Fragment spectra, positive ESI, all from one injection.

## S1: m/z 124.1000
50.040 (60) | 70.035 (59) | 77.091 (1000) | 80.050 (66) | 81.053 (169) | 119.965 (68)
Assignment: Unassigned. It comes off at 9.4 min. CE 53.

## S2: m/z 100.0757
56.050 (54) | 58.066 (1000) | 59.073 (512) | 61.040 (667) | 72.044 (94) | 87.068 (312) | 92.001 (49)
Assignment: Composition C5H10NO+; not identified further. It comes off at 9.2 min. CE 53.
Fragment ions: m/z 56.050 C3H6N+ | m/z 58.066 C3H8N+ | m/z 72.044 C3H6NO+

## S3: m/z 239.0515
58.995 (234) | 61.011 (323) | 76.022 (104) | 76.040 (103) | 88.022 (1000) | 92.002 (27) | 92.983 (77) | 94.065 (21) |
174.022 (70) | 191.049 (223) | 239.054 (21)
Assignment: Ion C7H15N2O3S2+, likely [M+H]+ of C7H14N2O3S2; structure open. Likely class: Carboxylic acids and derivatives. It comes off at 9.6 min. CE 53.
Fragment ions: m/z 58.995 C2H3S+ | m/z 61.011 C2H5S+ | m/z 76.022 C2H6NS+ | m/z 76.040 C2H6NO2+ | m/z 88.022 C3H6NS+ | m/z 92.983 C2H5S2+ | m/z 174.022 C6H8NO3S+ | m/z 191.049 C6H11N2O3S+ | m/z 239.054 C7H15N2O3S2+ (precursor)
Structure candidates for C7H14N2O3S2 [M+H]+, most likely first: CSCSCC(N)C(=O)NCC(=O)O (in silico): 0.20 | something else: 0.80

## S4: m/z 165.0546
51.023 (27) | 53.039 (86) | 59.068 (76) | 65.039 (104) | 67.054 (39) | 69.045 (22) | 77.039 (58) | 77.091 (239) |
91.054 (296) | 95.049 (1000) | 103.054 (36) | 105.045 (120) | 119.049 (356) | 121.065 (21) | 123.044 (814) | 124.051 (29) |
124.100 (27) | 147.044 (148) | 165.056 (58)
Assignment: Composition C9H9O3+; not identified further. It comes off at 9.9 min. CE 53.
Fragment ions: m/z 53.039 C4H5+ | m/z 65.039 C5H5+ | m/z 77.039 C6H5+ | m/z 91.054 C7H7+ | m/z 95.049 C6H7O+ | m/z 119.049 C8H7O+ | m/z 123.044 C7H7O2+ | m/z 147.044 C9H7O2+ | m/z 165.056 C9H9O3+ (precursor)

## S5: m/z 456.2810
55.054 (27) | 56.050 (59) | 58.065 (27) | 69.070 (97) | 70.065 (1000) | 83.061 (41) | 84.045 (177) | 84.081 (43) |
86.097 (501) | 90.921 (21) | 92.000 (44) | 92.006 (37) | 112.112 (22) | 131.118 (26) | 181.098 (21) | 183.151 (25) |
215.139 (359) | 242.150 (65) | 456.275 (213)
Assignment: Composition C21H38N5O6+; not identified further. Likely class: Polypeptides. It comes off at 9.6 min. CE 53.
Fragment ions: m/z 56.050 C3H6N+ | m/z 69.070 C5H9+ | m/z 70.065 C4H8N+ | m/z 83.061 C4H7N2+ | m/z 84.045 C4H6NO+ | m/z 84.081 C5H10N+ | m/z 86.097 C5H12N+ | m/z 215.139 C10H19N2O3+ | m/z 242.150 C11H20N3O3+

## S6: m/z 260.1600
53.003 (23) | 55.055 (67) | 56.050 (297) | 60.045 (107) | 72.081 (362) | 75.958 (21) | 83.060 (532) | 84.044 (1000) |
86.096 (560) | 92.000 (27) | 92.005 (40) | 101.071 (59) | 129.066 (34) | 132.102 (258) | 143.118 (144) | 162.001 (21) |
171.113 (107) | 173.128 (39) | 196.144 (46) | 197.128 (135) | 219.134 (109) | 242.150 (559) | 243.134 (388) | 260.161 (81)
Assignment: Ion C11H22N3O4+, likely [M+H]+ of C11H21N3O4; structure open. Likely class: Carboxylic acids and derivatives. It comes off at 9.7 min. CE 53.
Fragment ions: m/z 55.055 C4H7+ | m/z 56.050 C3H6N+ | m/z 60.045 C2H6NO+ | m/z 72.081 C4H10N+ | m/z 83.060 C4H7N2+ | m/z 84.044 C4H6NO+ | m/z 86.096 C5H12N+ | m/z 101.071 C4H9N2O+ | m/z 132.102 C6H14NO2+ | m/z 143.118 C7H15N2O+ | m/z 171.113 C8H15N2O2+ | m/z 196.144 C10H18N3O+ | m/z 197.128 C10H17N2O2+ | m/z 219.134 C9H19N2O4+ | m/z 242.150 C11H20N3O3+ | m/z 243.134 C11H19N2O4+ | m/z 260.161 C11H22N3O4+ (precursor)
Structure candidates for C11H21N3O4 [M+H]+, most likely first: Gln-Ile, CCC(C)C(NC(=O)C(N)CCC(N)=O)C(=O)O: 0.13 | Gln-Leu, CC(C)CC(NC(=O)C(N)CCC(N)=O)C(=O)O: 0.04 | something else: 0.83

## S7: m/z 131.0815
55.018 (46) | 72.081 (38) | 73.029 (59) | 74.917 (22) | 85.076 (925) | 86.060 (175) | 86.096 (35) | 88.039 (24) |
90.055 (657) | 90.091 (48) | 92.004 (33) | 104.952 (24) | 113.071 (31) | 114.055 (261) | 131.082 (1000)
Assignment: Composition C5H11N2O2+; not identified further. Likely class: Carboxylic acids and derivatives. It comes off at 9.8 min. CE 53.
Fragment ions: m/z 55.018 C3H3O+ | m/z 72.081 C4H10N+ | m/z 73.029 C3H5O2+ | m/z 85.076 C4H9N2+ | m/z 86.060 C4H8NO+ | m/z 90.055 C3H8NO2+ | m/z 114.055 C5H8NO2+ | m/z 131.082 C5H11N2O2+ (precursor)

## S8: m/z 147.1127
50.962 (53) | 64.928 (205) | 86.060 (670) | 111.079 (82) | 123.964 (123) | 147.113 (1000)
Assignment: Composition C6H15N2O2+; not identified further. It comes off at 9.2 min. CE 53.
Fragment ions: m/z 86.060 C4H8NO+ | m/z 147.113 C6H15N2O2+ (precursor)

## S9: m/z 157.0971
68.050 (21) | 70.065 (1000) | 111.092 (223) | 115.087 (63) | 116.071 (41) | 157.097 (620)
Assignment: Ion C7H13N2O2+, likely [M+H]+ of C7H12N2O2; structure open. Likely class: Carboxylic acids and derivatives. It comes off at 9.8 min. CE 53.
Fragment ions: m/z 70.065 C4H8N+ | m/z 111.092 C6H11N2+ | m/z 115.087 C5H11N2O+ | m/z 116.071 C5H10NO2+ | m/z 157.097 C7H13N2O2+ (precursor)
Structure candidates for C7H12N2O2 [M+H]+, most likely first: 4-Homoectoine, CC1=NCCCC(C(=O)O)N1: 0.18 | something else: 0.82

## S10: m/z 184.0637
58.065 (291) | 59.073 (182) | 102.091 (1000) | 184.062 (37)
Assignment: Composition C5H14NO4S+; not identified further. Likely class: Organic sulfonic acids and derivatives. It comes off at 9.8 min. CE 53.
Fragment ions: m/z 58.065 C3H8N+ | m/z 102.091 C5H12NO+ | m/z 184.062 C5H14NO4S+ (precursor)

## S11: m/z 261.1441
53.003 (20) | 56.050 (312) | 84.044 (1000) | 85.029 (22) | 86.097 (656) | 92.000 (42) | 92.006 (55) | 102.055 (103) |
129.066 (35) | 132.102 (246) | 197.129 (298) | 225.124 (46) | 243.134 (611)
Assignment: Ion C11H21N2O5+, likely [M+H]+ of C11H20N2O5; structure open. Likely class: Carboxylic acids and derivatives. It comes off at 9.3 min. CE 53.
Fragment ions: m/z 56.050 C3H6N+ | m/z 84.044 C4H6NO+ | m/z 86.097 C5H12N+ | m/z 102.055 C4H8NO2+ | m/z 132.102 C6H14NO2+ | m/z 197.129 C10H17N2O2+ | m/z 225.124 C11H17N2O3+ | m/z 243.134 C11H19N2O4+
Structure candidates for C11H20N2O5 [M+H]+, most likely first: glutamylisoleucine, CCC(C)C(NC(=O)C(N)CCC(=O)O)C(=O)O: 0.43 | Glu-Leu, CC(C)CC(NC(=O)C(N)CCC(=O)O)C(=O)O: 0.03 | gamma-Glu-Ile, CCC(C)C(NC(=O)CCC(N)C(=O)O)C(=O)O: 0.03 | something else: 0.51

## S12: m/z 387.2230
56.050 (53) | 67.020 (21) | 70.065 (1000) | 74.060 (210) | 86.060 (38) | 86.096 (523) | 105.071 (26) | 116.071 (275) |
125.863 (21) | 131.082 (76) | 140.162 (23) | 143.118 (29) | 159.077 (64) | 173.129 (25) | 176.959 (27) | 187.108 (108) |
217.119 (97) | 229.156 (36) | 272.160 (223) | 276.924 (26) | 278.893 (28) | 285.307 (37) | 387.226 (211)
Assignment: Ion C17H31N4O6+, likely [M+H]+ of C17H30N4O6; structure open. Likely class: Polypeptides. It comes off at 9.7 min. CE 53.
Fragment ions: m/z 56.050 C3H6N+ | m/z 70.065 C4H8N+ | m/z 74.060 C3H8NO+ | m/z 86.096 C5H12N+ | m/z 116.071 C5H10NO2+ | m/z 131.082 C5H11N2O2+ | m/z 159.077 C6H11N2O3+ | m/z 187.108 C8H15N2O3+ | m/z 217.119 C9H17N2O4+ | m/z 272.160 C12H22N3O4+ | m/z 387.226 C17H31N4O6+ (precursor)

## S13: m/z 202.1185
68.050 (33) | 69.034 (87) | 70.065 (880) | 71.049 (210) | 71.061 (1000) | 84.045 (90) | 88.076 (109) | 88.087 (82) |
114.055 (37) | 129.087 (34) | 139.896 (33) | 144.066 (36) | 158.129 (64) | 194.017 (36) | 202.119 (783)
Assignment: Formula C8H15N3O3, ion [M+H]+. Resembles 2-Oxo-5-(3,3-dimethylguanidine-1-yl)pentanoic acid (C(CNC(=N)N(C)C)CC(=O)C(=O)O) but not peak for peak; possibly an isomer. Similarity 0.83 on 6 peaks. It comes off at 9.3 min. CE 53.
Fragment ions: m/z 69.034 C4H5O+ | m/z 70.065 C4H8N+ | m/z 71.061 C3H7N2+ | m/z 88.087 C3H10N3+ | m/z 114.055 C5H8NO2+ | m/z 158.129 C7H16N3O+ | m/z 202.119 C8H16N3O3+ (precursor)

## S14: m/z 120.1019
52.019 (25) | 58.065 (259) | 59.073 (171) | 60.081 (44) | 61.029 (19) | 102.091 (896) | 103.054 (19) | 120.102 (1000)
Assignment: Composition C5H14NO2+; not identified further. Likely class: Organonitrogen compounds. It comes off at 9.5 min. CE 53.
Fragment ions: m/z 58.065 C3H8N+ | m/z 60.081 C3H10N+ | m/z 102.091 C5H12NO+ | m/z 120.102 C5H14NO2+ (precursor)
Structure candidates for C5H13NO2 [M+H]+, most likely first: 1-hydroxy-2-(trimethylazaniumyl)ethanolate, C[N+](C)(C)CC([O-])O: 0.47 | something else: 0.53

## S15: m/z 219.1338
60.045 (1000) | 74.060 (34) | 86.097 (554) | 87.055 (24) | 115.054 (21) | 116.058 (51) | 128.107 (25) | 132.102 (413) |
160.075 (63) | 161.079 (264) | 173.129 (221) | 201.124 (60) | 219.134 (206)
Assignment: Level 2: Serylleucine | C9H18N2O4 | [M+H]+ | CC(C)CC(NC(=O)C(N)CO)C(=O)O No standard was run, so an isomer is possible. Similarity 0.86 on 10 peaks. It comes off at 9.7 min. CE 53.
Fragment ions: m/z 60.045 C2H6NO+ | m/z 74.060 C3H8NO+ | m/z 86.097 C5H12N+ | m/z 87.055 C3H7N2O+ | m/z 128.107 C7H14NO+ | m/z 132.102 C6H14NO2+ | m/z 173.129 C8H17N2O2+ | m/z 201.124 C9H17N2O3+ | m/z 219.134 C9H19N2O4+ (precursor)

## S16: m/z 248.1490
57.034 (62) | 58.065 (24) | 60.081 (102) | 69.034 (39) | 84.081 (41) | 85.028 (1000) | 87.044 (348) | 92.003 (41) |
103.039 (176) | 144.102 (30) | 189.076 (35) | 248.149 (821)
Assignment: acylcarnitine; CAR 4:0;O; C11H21NO5; [M+H]+. It comes off at 9.7 min. CE 53.
Fragment ions: m/z 57.034 C3H5O+ | m/z 60.081 C3H10N+ | m/z 84.081 C5H10N+ | m/z 85.028 C4H5O2+ | m/z 87.044 C4H7O2+ | m/z 103.039 C4H7O3+ | m/z 248.149 C11H22NO5+ (precursor)

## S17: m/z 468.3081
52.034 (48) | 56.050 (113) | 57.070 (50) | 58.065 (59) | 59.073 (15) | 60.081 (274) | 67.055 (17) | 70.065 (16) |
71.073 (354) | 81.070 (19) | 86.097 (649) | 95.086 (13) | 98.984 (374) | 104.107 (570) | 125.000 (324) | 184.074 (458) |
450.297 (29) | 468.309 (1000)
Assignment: LPC 14:0, C22H46NO7P, [M+H]+; lysophosphatidylcholine by its class-specific fragments. It comes off at 9.2 min. CE 53.
Fragment ions: m/z 56.050 C3H6N+ | m/z 57.070 C4H9+ | m/z 58.065 C3H8N+ | m/z 60.081 C3H10N+ | m/z 86.097 C5H12N+ | m/z 98.984 H4O4P+ | m/z 104.107 C5H14NO+ | m/z 125.000 C2H6O4P+ | m/z 184.074 C5H15NO4P+ | m/z 450.297 C22H45NO6P+ | m/z 468.309 C22H47NO7P+ (precursor)

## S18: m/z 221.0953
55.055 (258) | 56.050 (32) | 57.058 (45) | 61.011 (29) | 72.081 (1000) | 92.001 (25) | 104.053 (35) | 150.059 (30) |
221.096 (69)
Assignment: Composition C8H17N2O3S+; not identified further. Likely class: Carboxylic acids and derivatives. It comes off at 9.7 min. CE 53.
Fragment ions: m/z 55.055 C4H7+ | m/z 72.081 C4H10N+ | m/z 221.096 C8H17N2O3S+ (precursor)

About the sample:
Acquired on: Thermo Q Exactive Orbitrap
Run details: run type: pooled QC; material: Duodenum; treatment group: Quality Control; chromatography: HILIC; Merck SeQuant ZIC-HILIC (150 x 2.1 mm, 5 µm); sample source: Quality Control
Dataset: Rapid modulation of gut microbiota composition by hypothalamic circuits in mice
